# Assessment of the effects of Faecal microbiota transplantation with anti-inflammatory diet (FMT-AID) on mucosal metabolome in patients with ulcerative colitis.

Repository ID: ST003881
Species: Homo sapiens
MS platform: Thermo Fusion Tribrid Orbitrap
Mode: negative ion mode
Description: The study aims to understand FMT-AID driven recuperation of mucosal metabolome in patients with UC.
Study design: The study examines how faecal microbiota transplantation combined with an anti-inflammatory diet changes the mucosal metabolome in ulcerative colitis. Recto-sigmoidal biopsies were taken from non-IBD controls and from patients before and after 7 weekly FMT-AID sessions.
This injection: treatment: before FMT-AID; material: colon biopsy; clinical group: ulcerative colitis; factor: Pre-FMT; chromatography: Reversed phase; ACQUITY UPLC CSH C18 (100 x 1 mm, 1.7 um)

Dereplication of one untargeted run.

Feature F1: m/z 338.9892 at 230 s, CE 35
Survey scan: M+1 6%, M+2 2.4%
1) 96.969:999 "H2O4P-"
2) 78.958:471 "O3P-"
3) 241.011:151 "C6H10O8P- loss of H3PO4"
4) 338.987:150 "precursor"
5) 158.925:82
6) 176.935:55
7) 138.980:41 "C2H4O5P-"
8) 150.979:32
9) 223.000:21
10) 242.851:18
Result: C6H13O12P2-; most likely C6H14O12P2 as [M-H]-. No structure assigned.
Structure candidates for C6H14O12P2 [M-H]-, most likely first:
  Fosfructose, O=P(O)(O)OCC1OC(O)(COP(=O)(O)O)C(O)C1O 0.30
  1,6-di-O-phosphono-fructose, O=C(COP(=O)(O)O)C(O)C(O)C(O)COP(=O)(O)O 0.14
  Fructose 2,6-bisphosphate, O=P(O)(O)OCC1OC(CO)(OP(=O)(O)O)C(O)C1O 0.13
  something else 0.43

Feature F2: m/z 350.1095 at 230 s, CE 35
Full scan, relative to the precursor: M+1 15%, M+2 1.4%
1) 87.008:999 "C3H3O3-"
2) 98.061:200 "C5H8NO-"
3) 170.045:160 "C7H8NO4-"
4) 78.958:61
5) 100.040:33
6) 213.886:23
7) 80.962:22
8) 151.887:20
9) 324.980:20
10) 328.914:19
Result: C13H20NO10-; most likely C13H21NO10 as [M-H]-. No structure assigned. Class: Organooxygen compounds.
Structure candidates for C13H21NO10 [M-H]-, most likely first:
  N-Acetyl-9-O-acetylneuraminic acid, CC(=O)NC1C(O)CC(O)(C(=O)O)OC1C(O)C(O)COC(C)=O 0.47
  7-O-Acetyl-N-acetylneuraminic acid, CC(=O)NC1C(O)CC(O)(C(=O)O)OC1C(OC(C)=O)C(O)CO 0.10
  CC(=O)NC(C(O)CC(=O)C(=O)O)C(O)C(O)C(O)COC(C)=O 0.05
  CC(=O)NC1C(O)CC(O)(C(=O)O)OC1C(O)C(CO)OC(C)=O 0.04
  CC(=O)NC1C(OC(C)=O)CC(O)(C(=O)O)OC1C(O)C(O)CO 0.03
  something else 0.31

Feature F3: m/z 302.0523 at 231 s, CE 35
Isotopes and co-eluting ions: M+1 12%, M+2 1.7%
1) 110.024:999 "C5H4NO2-"
2) 128.035:199 "C5H6NO3-"
3) 240.050:171 "C10H10NO6- loss of CH2O3"
4) 242.850:52
5) 243.858:38
6) 145.930:37
7) 184.875:35
8) 111.008:34
9) 284.039:31
10) 143.934:29
Result: C11H12NO9-; most likely C11H13NO9 as [M-H]-. No structure assigned. Class: Carboxylic acids and derivatives.
Structure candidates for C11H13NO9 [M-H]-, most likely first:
  O=C(O)CCC(C(=O)O)N1C(=O)CC(O)(CC(=O)O)C1=O 0.12
  O=C(O)C=C(CC(=O)NC(CCC(=O)O)C(=O)O)C(=O)O (in silico) 0.11
  something else 0.77

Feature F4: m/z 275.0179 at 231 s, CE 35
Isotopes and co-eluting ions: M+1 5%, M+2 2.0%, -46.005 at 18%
1) 96.969:999 "H2O4P- dihydrogen phosphate"
2) 78.958:594 "O3P- metaphosphate"
3) 275.016:250 "precursor"
4) 99.008:92 "C4H3O3-"
5) 177.039:77 "C6H9O6- from *CC(O)C(O)C(O)C(O)C(=O)O"
6) 257.005:67 "C6H10O9P- loss of H2O"
7) 129.019:53 "C5H5O4-"
8) 71.013:33 "C3H3O2-"
9) 195.050:24 "C6H11O7- from *OCC(O)C(O)C(O)C(O)C(=O)O"
10) 85.029:18 "C4H5O2-"
Result: [M-H]- of 6-phosphogluconic acid (C6H13O10P); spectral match. C(O)(COP(=O)(O)O)C(O)C(O)C(O)C(=O)O. Class: Organic oxygen compounds > Organooxygen compounds.

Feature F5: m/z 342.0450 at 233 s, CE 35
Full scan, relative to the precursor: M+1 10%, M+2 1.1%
1) 166.048:999 "C6H9NNaO3-"
2) 194.042:792 "C7H9NNaO4-"
3) 238.032:645 "C8H9NNaO6-"
4) 342.043:337 "precursor"
5) 168.027:310 "C5H7NNaO4-"
6) 111.008:110 "C5H3O3-"
7) 148.037:92 "C6H7NNaO2-"
8) 220.022:72 "C8H7NNaO5-"
9) 213.000:41 "C6H6NaO7-"
10) 96.969:38
Result: C11H13NNaO10-; most likely C11H15NO10 as [M+Na-2H]-. No structure assigned. Class: Carboxylic acids and derivatives. Another ion of the same compound would help confirm this.

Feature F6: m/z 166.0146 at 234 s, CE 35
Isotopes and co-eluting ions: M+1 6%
1) 122.024:999 "C6H4NO2- loss of CO2"
2) 121.904:447
3) 166.014:87 "precursor"
4) 127.108:65
5) 158.966:62
Result: C7H4NO4-; most likely C7H5NO4 as [M-H]-. No structure assigned.
Structure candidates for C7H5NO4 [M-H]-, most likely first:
  4-Nitrobenzoic acid, O=C(O)c1ccc([N+](=O)[O-])cc1 0.34
  Lutidinic acid, O=C(O)c1ccnc(C(=O)O)c1 0.10
  Dinicotinic acid, O=C(O)c1cncc(C(=O)O)c1 0.07
  something else 0.49

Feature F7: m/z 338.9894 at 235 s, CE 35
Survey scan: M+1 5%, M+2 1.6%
1) 96.969:999 "H2O4P-"
2) 78.958:419 "O3P-"
3) 241.011:136 "C6H10O8P- loss of H3PO4"
4) 338.987:133 "precursor"
5) 158.924:90
6) 176.935:58
7) 150.979:30
8) 138.979:29
9) 223.000:15
10) 320.976:15
Result: C6H13O12P2-; most likely C6H14O12P2 as [M-H]-. No structure assigned. Class: Organooxygen compounds.
Structure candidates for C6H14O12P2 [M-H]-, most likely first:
  Fosfructose, O=P(O)(O)OCC1OC(O)(COP(=O)(O)O)C(O)C1O 0.30
  1,6-di-O-phosphono-fructose, O=C(COP(=O)(O)O)C(O)C(O)C(O)COP(=O)(O)O 0.14
  Fructose 2,6-bisphosphate, O=P(O)(O)OCC1OC(CO)(OP(=O)(O)O)C(O)C1O 0.13
  something else 0.43

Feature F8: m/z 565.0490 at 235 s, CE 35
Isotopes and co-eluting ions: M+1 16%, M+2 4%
1) 323.027:999 "C9H12N2O9P-"
2) 565.045:634 "precursor"
3) 78.958:481 "O3P-"
4) 96.969:304 "H2O4P-"
5) 241.011:148 "C6H10O8P-"
6) 158.924:112
7) 211.000:94 "C5H8O7P-"
8) 272.956:90
9) 384.983:79 "C9H11N2O11P2-"
10) 111.019:60 "C4H3N2O2-"
Result: Uridine diphosphate glucose, C15H24N2O17P2, [M-H]-, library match (level 2). SMILES O=c1nc(O)ccn1C1OC(COP(=O)(O)OP(=O)(O)OC2OC(CO)C(O)C(O)C2O)C(O)C1O Stereochemistry is not determined.

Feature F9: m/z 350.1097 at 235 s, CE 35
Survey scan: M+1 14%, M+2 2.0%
1) 87.008:999 "C3H3O3-"
2) 98.061:185 "C5H8NO-"
3) 150.041:145
4) 170.045:126 "C7H8NO4-"
5) 282.083:97
6) 78.958:69
7) 213.957:40
8) 133.015:28
9) 350.107:24 "precursor"
10) 126.055:23
Result: C13H20NO10-; most likely C13H21NO10 as [M-H]-. No structure assigned. Class: Organooxygen compounds.
Structure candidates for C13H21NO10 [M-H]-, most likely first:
  N-Acetyl-9-O-acetylneuraminic acid, CC(=O)NC1C(O)CC(O)(C(=O)O)OC1C(O)C(O)COC(C)=O 0.47
  7-O-Acetyl-N-acetylneuraminic acid, CC(=O)NC1C(O)CC(O)(C(=O)O)OC1C(OC(C)=O)C(O)CO 0.10
  CC(=O)NC(C(O)CC(=O)C(=O)O)C(O)C(O)C(O)COC(C)=O 0.05
  CC(=O)NC1C(O)CC(O)(C(=O)O)OC1C(O)C(CO)OC(C)=O 0.04
  CC(=O)NC1C(OC(C)=O)CC(O)(C(=O)O)OC1C(O)C(O)CO 0.03
  something else 0.31

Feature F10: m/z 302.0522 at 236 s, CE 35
1) 110.024:999 "C5H4NO2-"
2) 128.035:227 "C5H6NO3-"
3) 240.050:177 "C10H10NO6- loss of CH2O3"
4) 196.060:40 "C9H10NO4-"
5) 111.008:37
6) 284.040:28
7) 209.092:18
8) 284.124:18
9) 146.045:15
10) 302.050:15 "precursor"
Result: C11H12NO9-; most likely C11H13NO9 as [M-H]-. No structure assigned.
Structure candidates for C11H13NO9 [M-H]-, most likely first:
  O=C(O)CCC(C(=O)O)N1C(=O)CC(O)(CC(=O)O)C1=O 0.12
  O=C(O)C=C(CC(=O)NC(CCC(=O)O)C(=O)O)C(=O)O (in silico) 0.11
  something else 0.77

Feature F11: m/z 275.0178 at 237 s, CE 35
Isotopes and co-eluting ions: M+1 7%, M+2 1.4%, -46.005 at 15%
1) 96.969:999 "H2O4P- dihydrogen phosphate"
2) 78.958:671 "O3P- metaphosphate"
3) 275.016:362 "precursor"
4) 177.039:89 "C6H9O6- from *CC(O)C(O)C(O)C(O)C(=O)O"
5) 257.005:86 "C6H10O9P- loss of H2O"
6) 129.018:67 "C5H5O4-"
7) 99.008:51 "C4H3O3-"
8) 71.013:38 "C3H3O2-"
9) 177.047:33
10) 95.900:24
Result: Putatively 6-phosphogluconic acid (C6H13O10P, [M-H]-): C(=O)(O)C(O)C(O)C(O)C(O)COP(=O)(O)O No standard was run, so an isomer is possible.

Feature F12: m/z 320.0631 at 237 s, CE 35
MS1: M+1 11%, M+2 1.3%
1) 110.024:999 "C5H4NO2-"
2) 240.050:302 "C10H10NO6- loss of CH4O4"
3) 128.035:242 "C5H6NO3-"
4) 111.008:98 "C5H3O3-"
5) 302.050:41 "C11H12NO9- loss of H2O"
6) 86.024:39
7) 172.061:37
8) 196.060:33
9) 284.040:33
10) 216.050:24
Result: C11H14NO10-; most likely C11H15NO10 as [M-H]-. No structure assigned. Class: Carboxylic acids and derivatives.
Structure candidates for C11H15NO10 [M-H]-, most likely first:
  O=C(O)CCC(NC(=O)CC(O)(CC(=O)O)C(=O)O)C(=O)O 0.47
  O=C(O)CCC(NC(=O)C(O)(CC(=O)O)CC(=O)O)C(=O)O 0.30
  something else 0.23

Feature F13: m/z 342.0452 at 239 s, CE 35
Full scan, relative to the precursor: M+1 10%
1) 166.048:999 "C6H9NNaO3-"
2) 194.042:919 "C7H9NNaO4-"
3) 238.032:685 "C8H9NNaO6-"
4) 342.043:383 "precursor"
5) 168.027:322 "C5H7NNaO4-"
6) 111.008:168 "C5H3O3-"
7) 148.037:99 "C6H7NNaO2-"
8) 213.001:75 "C6H6NaO7-"
9) 220.022:73 "C8H7NNaO5-"
10) 150.041:66
Result: C11H13NNaO10-; most likely C11H15NO10 as [M+Na-2H]-. No structure assigned. Class: Carboxylic acids and derivatives. Another ion of the same compound would help confirm this.

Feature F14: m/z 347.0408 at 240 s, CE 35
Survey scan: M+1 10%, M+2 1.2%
1) 78.958:999 "O3P- metaphosphate"
2) 96.969:439 "H2O4P- dihydrogen phosphate"
3) 347.038:406 "precursor"
4) 135.030:293 "C5H3N4O- from *n1cnc2c(=O)[nH]cnc21"
5) 211.000:79 "C5H8O7P- from *C1OC(COP(=O)(O)O)C(O)C1O"
6) 150.979:49 "C3H4O5P-"
7) 92.025:39 "C4H2N3-"
8) 138.979:24 "C2H4O5P-"
9) 192.990:20 "C5H6O6P-"
Result: C10H13N4O8P, seen as [M-H]-. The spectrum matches Inosine-5'-monophosphate, O=c1[nH]cnc2c1ncn2C1OC(COP(=O)(O)O)C(O)C1O (MSI level 2).

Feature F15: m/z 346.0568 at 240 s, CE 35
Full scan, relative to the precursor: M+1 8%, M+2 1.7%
1) 78.958:999 "O3P- metaphosphate"
2) 211.000:947 "C5H8O7P- from *C1OC(CO)C(OP(=O)(O)O)C1O"
3) 134.046:459 "C5H4N5- deprotonated adenine"
4) 346.054:232 "precursor"
5) 96.969:227 "H2O4P- dihydrogen phosphate"
6) 61.988:19
7) 120.969:17 "C2H2O4P-"
8) 107.036:13 "C4H3N4-"
9) 76.075:11
10) 104.921:10
Result: Level 2: 3'-AMP | C10H14N5O7P | [M-H]- | Nc1ncnc2c1ncn2C1OC(CO)C(OP(=O)(O)O)C1O No standard was run, so an isomer is possible. (Nucleosides, nucleotides, and analogues / Ribonucleoside 3'-phosphates)

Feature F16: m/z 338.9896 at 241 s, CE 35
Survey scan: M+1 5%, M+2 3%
1) 96.969:999 "H2O4P-"
2) 78.958:387 "O3P-"
3) 338.987:139 "precursor"
4) 241.011:137 "C6H10O8P- loss of H3PO4"
5) 158.924:63
6) 176.935:54
7) 138.979:38
8) 150.979:30
9) 223.000:16
10) 168.990:12
Result: C6H13O12P2-; most likely C6H14O12P2 as [M-H]-. No structure assigned. Class: Organooxygen compounds.
Structure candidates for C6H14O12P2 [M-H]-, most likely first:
  Fosfructose, O=P(O)(O)OCC1OC(O)(COP(=O)(O)O)C(O)C1O 0.30
  1,6-di-O-phosphono-fructose, O=C(COP(=O)(O)O)C(O)C(O)C(O)COP(=O)(O)O 0.14
  Fructose 2,6-bisphosphate, O=P(O)(O)OCC1OC(CO)(OP(=O)(O)O)C(O)C1O 0.13
  something else 0.43

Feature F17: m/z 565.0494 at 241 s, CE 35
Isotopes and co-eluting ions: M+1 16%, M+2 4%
1) 323.027:999
2) 565.045:679 "precursor"
3) 78.958:502 "O3P-"
4) 282.083:385
5) 150.041:321
6) 96.969:295 "H2O4P-"
7) 241.011:150 "C6H10O8P-"
8) 158.924:115
9) 211.000:104 "C5H8O7P-"
10) 384.983:94 "C9H11N2O11P2-"
Result: [M-H]- of Uridine diphosphate glucose (C15H24N2O17P2); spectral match. O=c1nc(O)ccn1C1OC(COP(=O)(O)OP(=O)(O)OC2OC(CO)C(O)C(O)C2O)C(O)C1O Stereochemistry is not determined.

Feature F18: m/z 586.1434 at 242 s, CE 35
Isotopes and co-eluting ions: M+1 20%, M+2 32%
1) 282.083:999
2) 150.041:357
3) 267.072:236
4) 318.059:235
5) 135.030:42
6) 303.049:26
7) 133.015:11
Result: No confident match or formula.

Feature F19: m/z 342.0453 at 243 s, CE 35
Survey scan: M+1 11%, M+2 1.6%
1) 166.048:999 "C6H9NNaO3-"
2) 194.042:895 "C7H9NNaO4-"
3) 238.032:655 "C8H9NNaO6-"
4) 342.042:320 "precursor"
5) 168.027:286 "C5H7NNaO4-"
6) 111.008:144 "C5H3O3-"
7) 148.037:65 "C6H7NNaO2-"
8) 220.022:63 "C8H7NNaO5-"
9) 100.076:47 "C5H10NO-"
10) 150.041:47
Result: C11H13NNaO10-; most likely C11H15NO10 as [M+Na-2H]-. No structure assigned. Class: Carboxylic acids and derivatives. Another ion of the same compound would help confirm this.

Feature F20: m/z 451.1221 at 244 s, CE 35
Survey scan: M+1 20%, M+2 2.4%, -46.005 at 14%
1) 111.019:999 "C4H3N2O2-"
2) 405.113:265 "C15H21N2O11- loss of CH2O2"
3) 152.034:21
4) 148.809:15
5) 140.035:14
6) 404.950:13
7) 72.053:11
8) 255.900:10
Result: Composition C16H23N2O13-; not identified further. Class: Pyrimidine nucleosides.

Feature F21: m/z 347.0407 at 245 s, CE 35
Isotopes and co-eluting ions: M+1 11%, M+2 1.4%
1) 78.958:999 "O3P- metaphosphate"
2) 96.969:435 "H2O4P- dihydrogen phosphate"
3) 347.038:416 "precursor"
4) 135.030:293 "C5H3N4O- from *n1cnc2c(=O)[nH]cnc21"
5) 211.000:75 "C5H8O7P- from *C1OC(COP(=O)(O)O)C(O)C1O"
6) 150.979:49 "C3H4O5P-"
7) 92.025:35 "C4H2N3-"
8) 138.979:25 "C2H4O5P-"
9) 192.990:21 "C5H6O6P-"
Result: [M-H]-, C10H13N4O8P, O=c1[nH]cnc2c1ncn2C1OC(COP(=O)(O)O)C(O)C1O, Inosine-5'-monophosphate [level 2] Regioisomers cannot be ruled out by MS2.

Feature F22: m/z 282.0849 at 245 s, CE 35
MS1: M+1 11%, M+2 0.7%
1) 150.041:999 "C5H4N5O- from *n1cnc2c(O)nc(=N)[nH]c21"
2) 133.015:254
3) 282.083:202 "precursor"
4) 108.020:61 "C4H2N3O-"
5) 107.036:27 "C4H3N4-"
6) 126.030:23 "C4H4N3O2-"
7) 114.055:10
Result: C10H13N5O5, seen as [M-H]-. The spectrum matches Guanosine, c12ncn(C3OC(CO)C(O)C3O)c1[nH]c(=N)nc2O (MSI level 2). (Nucleosides, nucleotides, and analogues / Purine nucleosides) Possibly an in-source product of F18.

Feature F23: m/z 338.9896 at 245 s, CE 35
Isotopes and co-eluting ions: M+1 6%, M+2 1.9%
1) 96.969:999 "H2O4P-"
2) 78.958:433 "O3P-"
3) 241.011:152 "C6H10O8P- loss of H3PO4"
4) 338.987:146 "precursor"
5) 158.924:76
6) 176.935:55
7) 138.979:33
8) 150.979:31
9) 223.000:20
10) 320.976:10
Result: C6H13O12P2-; most likely C6H14O12P2 as [M-H]-. No structure assigned.
Structure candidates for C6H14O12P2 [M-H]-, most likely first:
  Fosfructose, O=P(O)(O)OCC1OC(O)(COP(=O)(O)O)C(O)C1O 0.30
  1,6-di-O-phosphono-fructose, O=C(COP(=O)(O)O)C(O)C(O)C(O)COP(=O)(O)O 0.14
  Fructose 2,6-bisphosphate, O=P(O)(O)OCC1OC(CO)(OP(=O)(O)O)C(O)C1O 0.13
  something else 0.43

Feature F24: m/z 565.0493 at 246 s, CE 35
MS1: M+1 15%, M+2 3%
1) 323.027:999 "C9H12N2O9P-"
2) 565.045:680 "precursor"
3) 78.958:477 "O3P-"
4) 96.969:314 "H2O4P-"
5) 241.011:145 "C6H10O8P-"
6) 158.924:129
7) 211.000:108 "C5H8O7P-"
8) 272.956:97
9) 384.983:83 "C9H11N2O11P2-"
10) 111.019:68 "C4H3N2O2-"
Result: Uridine diphosphate glucose, C15H24N2O17P2, [M-H]-, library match (level 2). SMILES O=c1nc(O)ccn1C1OC(COP(=O)(O)OP(=O)(O)OC2OC(CO)C(O)C(O)C2O)C(O)C1O Stereochemistry is not determined.

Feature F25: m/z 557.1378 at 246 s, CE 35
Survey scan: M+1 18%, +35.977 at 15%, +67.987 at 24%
1) 267.072:999
2) 135.030:576 "C5H3N4O-"
3) 557.134:491 "precursor"
4) 470.234:340
5) 513.240:220
6) 228.134:186 "C10H18N3O3-"
7) 131.082:55 "C5H11N2O2-"
8) 496.218:45
9) 144.077:43 "C5H10N3O2-"
10) 96.959:32
Result: Composition C20H22N8NaO10-; not identified further. Another ion of the same compound would help confirm this.

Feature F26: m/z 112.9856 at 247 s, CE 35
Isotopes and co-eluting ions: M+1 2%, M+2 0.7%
1) 68.995:999 "CF3- loss of CO2"
2) 84.990:193 "CF3O- loss of CO"
3) 112.985:141 "precursor"
4) 107.070:71
5) 93.916:63
Result: Composition C2F3O2-; not identified further.

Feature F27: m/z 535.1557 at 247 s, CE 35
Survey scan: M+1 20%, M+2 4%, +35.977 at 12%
1) 267.072:999
2) 135.030:410 "C5H3N4O-"
3) 323.027:85
4) 78.958:39
5) 96.969:30
6) 211.000:17
Result: Composition C20H23N8O10-; not identified further. Class: Purine nucleosides.

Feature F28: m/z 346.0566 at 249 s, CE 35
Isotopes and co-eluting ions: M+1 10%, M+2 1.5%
1) 211.000:999 "C5H8O7P- from *C1OC(CO)C(OP(=O)(O)O)C1O"
2) 78.958:388 "O3P- metaphosphate"
3) 134.046:338 "C5H4N5- deprotonated adenine"
4) 346.054:111 "precursor"
5) 96.969:108 "H2O4P- dihydrogen phosphate"
6) 120.969:37 "C2H2O4P-"
7) 107.036:12 "C4H3N4-"
Result: [M-H]-, C10H14N5O7P, Nc1ncnc2c1ncn2C1OC(CO)C(OP(=O)(O)O)C1O, 3'-AMP [level 2]. (Nucleosides, nucleotides, and analogues / Ribonucleoside 3'-phosphates)

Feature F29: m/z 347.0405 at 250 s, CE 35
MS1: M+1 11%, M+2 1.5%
1) 78.958:999 "O3P- metaphosphate"
2) 96.969:422 "H2O4P- dihydrogen phosphate"
3) 347.038:400 "precursor"
4) 135.030:284 "C5H3N4O- from *n1cnc2c(=O)[nH]cnc21"
5) 211.000:77 "C5H8O7P- from *C1OC(COP(=O)(O)O)C(O)C1O"
6) 150.979:50 "C3H4O5P-"
7) 92.025:35 "C4H2N3-"
8) 138.979:27 "C2H4O5P-"
9) 192.990:20 "C5H6O6P-"
Result: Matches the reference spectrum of Inosine-5'-monophosphate. Formula C10H13N4O8P, ion [M-H]-, structure n1c[nH]c(=O)c2ncn(C3OC(COP(=O)(O)O)C(O)C3O)c12. Isomers are not excluded. (Nucleosides, nucleotides, and analogues > Purine nucleotides)

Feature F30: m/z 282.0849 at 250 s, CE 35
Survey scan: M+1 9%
1) 150.041:999 "C5H4N5O- from *n1cnc2c(O)nc(=N)[nH]c21"
2) 133.015:209
3) 282.083:203 "precursor"
4) 114.055:95
5) 108.020:49 "C4H2N3O-"
6) 126.030:28 "C4H4N3O2-"
7) 167.081:20
8) 139.087:20
9) 107.036:18 "C4H3N4-"
Result: Neutral formula C10H13N5O5 ([M-H]-); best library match Guanosine, SMILES N=c1nc(O)c2ncn(C3OC(CO)C(O)C3O)c2[nH]1.

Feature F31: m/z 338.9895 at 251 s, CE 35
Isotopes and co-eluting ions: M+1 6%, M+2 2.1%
1) 96.969:999 "H2O4P-"
2) 78.958:414 "O3P-"
3) 241.011:173 "C6H10O8P- loss of H3PO4"
4) 338.987:126 "precursor"
5) 158.924:83
6) 176.935:65
7) 138.979:40
8) 150.979:32
9) 223.000:15
10) 168.990:10
Result: C6H13O12P2-; most likely C6H14O12P2 as [M-H]-. No structure assigned. Class: Organooxygen compounds.
Structure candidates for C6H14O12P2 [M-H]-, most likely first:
  Fosfructose, O=P(O)(O)OCC1OC(O)(COP(=O)(O)O)C(O)C1O 0.30
  1,6-di-O-phosphono-fructose, O=C(COP(=O)(O)O)C(O)C(O)C(O)COP(=O)(O)O 0.14
  Fructose 2,6-bisphosphate, O=P(O)(O)OCC1OC(CO)(OP(=O)(O)O)C(O)C1O 0.13
  something else 0.43

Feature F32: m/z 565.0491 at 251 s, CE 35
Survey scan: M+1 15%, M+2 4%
1) 323.027:999 "C9H12N2O9P-"
2) 565.045:666 "precursor"
3) 78.958:460 "O3P-"
4) 96.969:279 "H2O4P-"
5) 135.030:191
6) 451.106:141
7) 241.011:131 "C6H10O8P-"
8) 158.924:116
9) 211.000:101 "C5H8O7P-"
10) 272.956:90
Result: [M-H]-, C15H24N2O17P2, O=c1nc(O)ccn1C1OC(COP(=O)(O)OP(=O)(O)OC2OC(CO)C(O)C(O)C2O)C(O)C1O, Uridine diphosphate glucose [level 2] No standard was run, so an isomer is possible.

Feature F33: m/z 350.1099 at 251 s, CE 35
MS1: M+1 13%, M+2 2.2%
1) 87.008:999 "C3H3O3-"
2) 98.060:171 "C5H8NO-"
3) 170.045:155 "C7H8NO4-"
4) 150.041:151
5) 282.083:104
6) 78.958:42
7) 100.040:35
8) 126.055:24
9) 133.014:18
10) 96.969:17
Result: C13H20NO10-; most likely C13H21NO10 as [M-H]-. No structure assigned.
Structure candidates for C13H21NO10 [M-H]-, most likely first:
  N-Acetyl-9-O-acetylneuraminic acid, CC(=O)NC1C(O)CC(O)(C(=O)O)OC1C(O)C(O)COC(C)=O 0.47
  7-O-Acetyl-N-acetylneuraminic acid, CC(=O)NC1C(O)CC(O)(C(=O)O)OC1C(OC(C)=O)C(O)CO 0.10
  CC(=O)NC(C(O)CC(=O)C(=O)O)C(O)C(O)C(O)COC(C)=O 0.05
  CC(=O)NC1C(O)CC(O)(C(=O)O)OC1C(O)C(CO)OC(C)=O 0.04
  CC(=O)NC1C(OC(C)=O)CC(O)(C(=O)O)OC1C(O)C(O)CO 0.03
  something else 0.31

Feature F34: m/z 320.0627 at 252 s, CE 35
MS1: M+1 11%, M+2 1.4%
1) 110.024:999 "C5H4NO2-"
2) 240.050:289 "C10H10NO6- loss of CH4O4"
3) 128.035:252 "C5H6NO3-"
4) 111.008:104 "C5H3O3-"
5) 302.050:45 "C11H12NO9- loss of H2O"
6) 86.024:41 "C3H4NO2-"
7) 172.061:40 "C7H10NO4-"
8) 196.060:33
9) 216.050:29
10) 284.040:29
Result: C11H14NO10-; most likely C11H15NO10 as [M-H]-. No structure assigned. Class: Carboxylic acids and derivatives.
Structure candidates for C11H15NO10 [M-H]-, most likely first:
  O=C(O)CCC(NC(=O)CC(O)(CC(=O)O)C(=O)O)C(=O)O 0.47
  O=C(O)CCC(NC(=O)C(O)(CC(=O)O)CC(=O)O)C(=O)O 0.30
  something else 0.23

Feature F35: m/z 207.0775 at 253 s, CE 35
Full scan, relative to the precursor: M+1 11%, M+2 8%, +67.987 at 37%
1) 144.045:999 "C9H6NO- loss of CH5NO2"
2) 190.050:447 "C10H8NO3- loss of NH3"
3) 146.060:336 "C9H8NO- loss of CH3NO2"
4) 161.044:308
5) 128.050:241 "C9H6N- loss of CH5NO3"
6) 135.029:160
7) 73.029:143 "C3H5O2-"
8) 179.900:118
9) 162.982:117
10) 190.777:108
Result: [M-H]- of C10H12N2O3: Kynurenine, Nc1ccccc1C(=O)CC(N)C(=O)O. Class: Organooxygen compounds.
Structure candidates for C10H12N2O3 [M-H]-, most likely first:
  Kynurenine, Nc1ccccc1C(=O)CC(N)C(=O)O 0.95
  something else 0.05

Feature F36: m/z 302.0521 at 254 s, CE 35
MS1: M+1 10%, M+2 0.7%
1) 110.024:999 "C5H4NO2-"
2) 240.050:178 "C10H10NO6- loss of CH2O3"
3) 128.035:166 "C5H6NO3-"
4) 104.111:33
5) 52.982:32
6) 51.011:31
Result: C11H12NO9-; most likely C11H13NO9 as [M-H]-. No structure assigned. Class: Carboxylic acids and derivatives.
Structure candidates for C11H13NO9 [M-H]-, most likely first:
  O=C(O)CCC(C(=O)O)N1C(=O)CC(O)(CC(=O)O)C1=O 0.12
  O=C(O)C=C(CC(=O)NC(CCC(=O)O)C(=O)O)C(=O)O (in silico) 0.11
  something else 0.77

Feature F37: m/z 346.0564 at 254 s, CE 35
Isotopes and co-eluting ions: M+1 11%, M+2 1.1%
1) 211.000:999 "C5H8O7P-"
2) 78.958:313 "O3P-"
3) 134.046:279 "C5H4N5-"
4) 346.054:98 "precursor"
5) 96.969:73 "H2O4P-"
6) 120.969:27
7) 64.055:20
8) 107.036:19
9) 276.933:18
Result: Composition C10H13N5O7P-; not identified further. Class: Purine nucleotides.

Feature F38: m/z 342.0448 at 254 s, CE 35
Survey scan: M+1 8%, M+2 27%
1) 166.048:999 "C6H9NNaO3-"
2) 194.042:620 "C7H9NNaO4-"
3) 238.032:552 "C8H9NNaO6-"
4) 342.043:410 "precursor"
5) 168.027:308 "C5H7NNaO4-"
6) 111.008:152 "C5H3O3-"
7) 148.037:102 "C6H7NNaO2-"
8) 150.016:101 "C5H5NNaO3-"
9) 128.035:92 "C5H6NO3-"
10) 165.909:74
Result: C11H13NNaO10-; most likely C11H15NO10 as [M+Na-2H]-. No structure assigned. Class: Carboxylic acids and derivatives. Another ion of the same compound would help confirm this.
